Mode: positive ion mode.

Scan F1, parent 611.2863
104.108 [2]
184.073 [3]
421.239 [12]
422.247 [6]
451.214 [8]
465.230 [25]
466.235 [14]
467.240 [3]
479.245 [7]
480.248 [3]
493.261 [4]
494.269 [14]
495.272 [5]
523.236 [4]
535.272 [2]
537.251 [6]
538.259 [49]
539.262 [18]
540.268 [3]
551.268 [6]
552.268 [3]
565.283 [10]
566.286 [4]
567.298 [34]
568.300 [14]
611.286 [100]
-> Fragments: 567.298 C34H39N4O4+, 565.283 C34H37N4O4+, 538.259 C34H36NO5+, 494.269 C33H36NO3+, 479.245 C30H31N4O2+, 421.239 C28H29N4+. Likely formula C35H38N4O6 ([M+H]+, ion C35H39N4O6+). Class: Tetrapyrroles and derivatives. Eluted at 13.1 min.

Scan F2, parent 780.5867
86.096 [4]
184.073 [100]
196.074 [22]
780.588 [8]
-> Main product ions: 196.074 C6H15NO4P+, 184.073 C5H15NO4P+, 86.096 C5H12N+. Ion formula C45H83NO7P+; adduct and structure open. Class: Glycerophospholipids. Eluted at 23.8 min.

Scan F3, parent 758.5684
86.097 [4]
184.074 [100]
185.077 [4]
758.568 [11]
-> Fragments: 184.074 C5H15NO4P+, 86.097 C5H12N+. [M+H]+ of PC 34:2, C42H80NO8P (rule-based lipid annotation). Eluted at 19.7 min.

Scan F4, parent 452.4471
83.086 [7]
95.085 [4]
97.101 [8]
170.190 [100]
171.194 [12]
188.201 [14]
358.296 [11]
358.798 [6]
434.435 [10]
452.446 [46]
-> Assigned ions: 434.435 C29H56NO+, 188.201 C11H26NO+, 170.190 C11H24N+, 97.101 C7H13+. Best ion formula, uncertain: C29H58NO2+. Eluted at 19.7 min.

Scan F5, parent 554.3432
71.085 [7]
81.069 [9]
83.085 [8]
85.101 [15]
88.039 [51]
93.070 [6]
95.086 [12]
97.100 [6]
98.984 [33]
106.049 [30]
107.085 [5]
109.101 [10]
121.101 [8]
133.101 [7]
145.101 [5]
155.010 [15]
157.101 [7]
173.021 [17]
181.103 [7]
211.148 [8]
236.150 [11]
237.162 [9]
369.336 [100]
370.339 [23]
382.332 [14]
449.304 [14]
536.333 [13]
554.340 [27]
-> Fragment formulas: 369.336 C23H45O3+, 88.039 C3H6NO2+. Level 3: related to LPS 18:1, with +C2H6 (+30.0470 Da). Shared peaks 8, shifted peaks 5. So [M+H]+ of C26H52NO9P. The formula is firmer than the structure. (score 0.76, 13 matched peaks). Eluted at 14.9 min.

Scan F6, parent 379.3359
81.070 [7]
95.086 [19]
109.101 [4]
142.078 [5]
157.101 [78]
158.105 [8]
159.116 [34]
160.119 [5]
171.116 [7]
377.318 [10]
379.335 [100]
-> Assigned ions: 159.116 C12H15+, 157.101 C12H13+, 95.086 C7H11+. Best ion formula, uncertain: C28H43+. Eluted at 18.1 min.

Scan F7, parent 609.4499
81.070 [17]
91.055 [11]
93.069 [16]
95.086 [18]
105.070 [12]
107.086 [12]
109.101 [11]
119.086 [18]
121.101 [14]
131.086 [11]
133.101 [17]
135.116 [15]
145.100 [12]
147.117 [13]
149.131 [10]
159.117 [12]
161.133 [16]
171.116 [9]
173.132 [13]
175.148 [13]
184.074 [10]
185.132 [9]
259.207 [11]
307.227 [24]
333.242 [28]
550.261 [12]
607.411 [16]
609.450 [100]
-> Fragments: 333.242 C21H33O3+, 307.227 C19H31O3+, 133.101 C10H13+, 119.086 C9H11+, 95.086 C7H11+, 81.070 C6H9+. Ion C39H61O5+; neutral C39H60O5, RDBE 10; structure open. Eluted at 17.2 min.

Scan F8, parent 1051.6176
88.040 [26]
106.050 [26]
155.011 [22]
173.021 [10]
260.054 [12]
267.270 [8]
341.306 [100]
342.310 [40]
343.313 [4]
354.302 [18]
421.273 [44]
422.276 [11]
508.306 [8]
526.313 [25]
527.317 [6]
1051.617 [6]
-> Main product ions: 341.306 C21H41O3+, 106.050 C3H8NO3+, 88.040 C3H6NO2+. Ion formula C48H97N2O18P2+; adduct and structure open. Class: Glycerophospholipids. Eluted at 13.6 min.

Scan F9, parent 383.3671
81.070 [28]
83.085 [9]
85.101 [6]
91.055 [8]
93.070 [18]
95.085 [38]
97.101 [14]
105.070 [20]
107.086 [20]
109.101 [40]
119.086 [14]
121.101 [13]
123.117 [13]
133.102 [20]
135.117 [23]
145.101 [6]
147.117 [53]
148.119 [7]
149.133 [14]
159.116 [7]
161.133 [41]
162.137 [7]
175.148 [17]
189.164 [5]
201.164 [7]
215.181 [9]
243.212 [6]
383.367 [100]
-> Main product ions: 161.133 C12H17+, 147.117 C11H15+, 135.117 C10H15+, 109.101 C8H13+, 95.085 C7H11+, 81.070 C6H9+. Ion formula C28H47+; adduct and structure open. Class: Steroids and steroid derivatives. Eluted at 22.1 min.
Candidates, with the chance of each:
  Campesterol, CC(C)C(C)CCC(C)C1CCC2C3CC=C4CC(O)CCC4(C)C3CCC12C as [M+H-H2O]+: 26%
  6alpha-hydroxycampestanol, CC(C)C(C)CCC(C)C1CCC2C3CC(O)C4CC(O)CCC4(C)C3CCC12C as [M+H-2H2O]+: 4%
  other: 70%

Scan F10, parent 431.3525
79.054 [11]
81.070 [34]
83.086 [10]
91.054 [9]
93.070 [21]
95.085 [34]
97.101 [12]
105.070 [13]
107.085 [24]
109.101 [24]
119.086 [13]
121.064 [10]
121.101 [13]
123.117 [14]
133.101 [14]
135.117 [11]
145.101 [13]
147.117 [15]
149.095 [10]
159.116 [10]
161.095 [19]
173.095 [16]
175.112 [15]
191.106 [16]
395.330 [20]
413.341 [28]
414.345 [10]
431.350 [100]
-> Assigned ions: 95.085 C7H11+, 81.070 C6H9+. Likely formula C28H46O3 ([M+H]+, ion C28H47O3+). Class: Steroids and steroid derivatives. Eluted at 18.2 min.
Candidates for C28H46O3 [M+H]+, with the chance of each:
  CCC1(O)CCC2(C)C(=CC(=O)C3C2CCC2(C)C(C(C)CCC(C)(C)O)CCC32)C1: 8%
  CC(CO)CCCC(C)C1CCC2(C)C3C(=O)C=C4CC(O)CCC4(C)C3CCC12C: 5%
  CC(C)C(C)CCC(C)C1CCC2C1(C)CCC1C23C=CC2(CC(O)CCC12C)OO3: 3%
  other: 84%

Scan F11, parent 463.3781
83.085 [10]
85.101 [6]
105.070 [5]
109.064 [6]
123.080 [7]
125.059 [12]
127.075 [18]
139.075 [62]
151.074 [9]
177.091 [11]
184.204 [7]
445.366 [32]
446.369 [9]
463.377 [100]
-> Assigned ions: 445.366 C29H49O3+, 177.091 C11H13O2+, 139.075 C8H11O2+, 127.075 C7H11O2+, 125.059 C7H9O2+, 83.085 C6H11+. Ion formula C29H51O4+; adduct and structure open. Eluted at 18.9 min.

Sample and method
Source: Orbicella faveolata
Acquired on: impact II
Study design: Extracts of the stony coral Orbicella faveolata collected in the field at several reef sites and seasons, comparing corals healthy or affected by stony coral tissue loss disease (SCTLD). Some diseased corals were treated with amoxicillin, epoxy or both. The study explores metabolome differences linked to disease state and treatment.
Preparation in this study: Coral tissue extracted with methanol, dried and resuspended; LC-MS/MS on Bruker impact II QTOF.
Material: coral tissue extract
Treatment: amoxicillin
Setting: Looe
Time: Winter
Data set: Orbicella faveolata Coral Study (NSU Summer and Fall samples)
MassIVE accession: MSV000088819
